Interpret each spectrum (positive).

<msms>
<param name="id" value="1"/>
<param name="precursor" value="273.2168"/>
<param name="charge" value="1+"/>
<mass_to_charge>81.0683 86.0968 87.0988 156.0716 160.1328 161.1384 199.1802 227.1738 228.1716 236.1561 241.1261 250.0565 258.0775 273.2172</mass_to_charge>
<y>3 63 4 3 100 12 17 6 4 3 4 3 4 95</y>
<ann>"" "C5H12N+ loss of C9H17NO3" "" "" "C8H18NO2+ loss of C6H11NO" "" "C11H23N2O+ loss of C3H6O2" "C12H23N2O2+ loss of C2H6O" "" "" "" "" "" "C14H29N2O3+ (precursor)"</ann>
</msms>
Ion C14H29N2O3+, likely [M+H]+ of C14H28N2O3; structure open. RT = 219 s

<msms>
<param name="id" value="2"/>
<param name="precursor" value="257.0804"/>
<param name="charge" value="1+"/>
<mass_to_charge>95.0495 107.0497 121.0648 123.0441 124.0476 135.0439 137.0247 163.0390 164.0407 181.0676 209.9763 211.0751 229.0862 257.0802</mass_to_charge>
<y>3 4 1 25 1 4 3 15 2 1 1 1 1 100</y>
<ann>"C6H7O+ loss of C9H6O3" "C7H7O+ loss of C8H6O3" "C8H9O+ loss of C7H4O3" "C7H7O2+ loss of C8H6O2" "" "C8H7O2+ loss of C7H6O2" "" "C9H7O3+ loss of C6H6O" "" "" "" "" "C14H13O3+ loss of CO" "C15H13O4+ (precursor)"</ann>
</msms>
[M+H]+ of C15H12O4. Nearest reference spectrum Dihydrodaidzein, O=C1c2ccc(O)cc2OCC1c1ccc(O)cc1; the fit is partial, so an isomer is as likely. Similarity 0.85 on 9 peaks. RT = 223 s

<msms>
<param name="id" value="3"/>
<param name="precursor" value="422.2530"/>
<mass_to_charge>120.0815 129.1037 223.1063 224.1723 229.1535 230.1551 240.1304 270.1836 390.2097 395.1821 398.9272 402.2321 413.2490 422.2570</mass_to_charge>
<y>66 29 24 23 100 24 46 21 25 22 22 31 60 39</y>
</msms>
No confident match or formula. RT = 224 s

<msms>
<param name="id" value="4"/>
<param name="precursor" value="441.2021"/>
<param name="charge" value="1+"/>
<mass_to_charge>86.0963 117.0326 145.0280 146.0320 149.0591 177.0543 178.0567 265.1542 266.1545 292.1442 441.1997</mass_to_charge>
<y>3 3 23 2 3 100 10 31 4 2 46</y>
<ann>"" "C8H5O+" "C9H5O2+" "" "C9H9O2+" "C10H9O3+" "" "C14H21N2O3+ loss of C10H8O3" "C18H20NO+ loss of C6H9NO5" "" "C24H29N2O6+ (precursor)"</ann>
</msms>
C24H28N2O6, [M+H]+: Diferuloyl putrescine or an isomer (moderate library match). COc1cc(C=CC(=O)NCCCCNC(=O)C=Cc2ccc(O)c(OC)c2)ccc1O. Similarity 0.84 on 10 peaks. RT = 240 s

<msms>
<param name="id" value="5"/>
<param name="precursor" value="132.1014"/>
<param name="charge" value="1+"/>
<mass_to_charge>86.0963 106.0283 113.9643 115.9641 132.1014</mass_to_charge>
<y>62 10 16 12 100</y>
<ann>"C5H12N+ loss of CH2O2" "" "" "" "C6H14NO2+ (precursor)"</ann>
</msms>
Ion C6H14NO2+, likely [M+H]+ of C6H13NO2; structure open. RT = 240 s.
Structure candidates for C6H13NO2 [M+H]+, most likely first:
- 0.30 Isoleucine, CCC(C)C(N)C(=O)O
- 0.04 Leucine, CC(C)CC(N)C(=O)O
- 0.66 not listed

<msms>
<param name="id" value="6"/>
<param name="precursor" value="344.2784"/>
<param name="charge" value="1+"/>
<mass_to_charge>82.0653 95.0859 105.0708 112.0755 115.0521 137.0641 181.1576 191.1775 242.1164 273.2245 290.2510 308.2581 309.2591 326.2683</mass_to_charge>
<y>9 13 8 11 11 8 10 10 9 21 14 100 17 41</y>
<ann>"C5H8N+" "C7H11+" "" "C6H10NO+" "" "" "C12H21O+ loss of C7H17NO3" "" "" "" "" "C19H34NO2+ loss of 2 H2O" "" "C19H36NO3+ loss of H2O"</ann>
</msms>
The ion is C19H38NO4+. RT = 247 s

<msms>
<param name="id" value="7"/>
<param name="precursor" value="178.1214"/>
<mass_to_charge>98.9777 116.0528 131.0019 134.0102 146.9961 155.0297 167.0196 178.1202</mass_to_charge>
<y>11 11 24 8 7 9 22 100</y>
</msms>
Unassigned. RT = 259 s

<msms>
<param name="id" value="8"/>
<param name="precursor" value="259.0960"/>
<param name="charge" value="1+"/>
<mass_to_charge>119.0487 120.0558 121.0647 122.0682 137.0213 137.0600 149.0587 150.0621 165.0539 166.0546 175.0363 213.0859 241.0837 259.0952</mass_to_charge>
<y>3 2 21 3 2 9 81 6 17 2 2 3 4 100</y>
<ann>"C8H7O+ loss of C7H8O3" "" "C8H9O+ from *C(C)c1ccc(O)cc1" "" "" "C8H9O2+ loss of C7H6O2" "C9H9O2+ from *C(=O)C(C)c1ccc(O)cc1" "" "C9H9O3+ from *C(C)C(=O)c1ccc(O)cc1O" "" "" "" "" "C15H15O4+ (precursor)"</ann>
</msms>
C15H14O4, seen as [M+H]+; assigned to O-Desmethylangolensin, CC(C(=O)c1ccc(O)cc1O)c1ccc(O)cc1. Likely class: Stilbenes. RT = 289 s.
Structure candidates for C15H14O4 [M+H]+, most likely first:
- 0.96 O-Desmethylangolensin, CC(C(=O)c1ccc(O)cc1O)c1ccc(O)cc1
- 0.04 not listed

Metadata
Organism or sample type: Mus musculus
Acquired on: maXis
Preparation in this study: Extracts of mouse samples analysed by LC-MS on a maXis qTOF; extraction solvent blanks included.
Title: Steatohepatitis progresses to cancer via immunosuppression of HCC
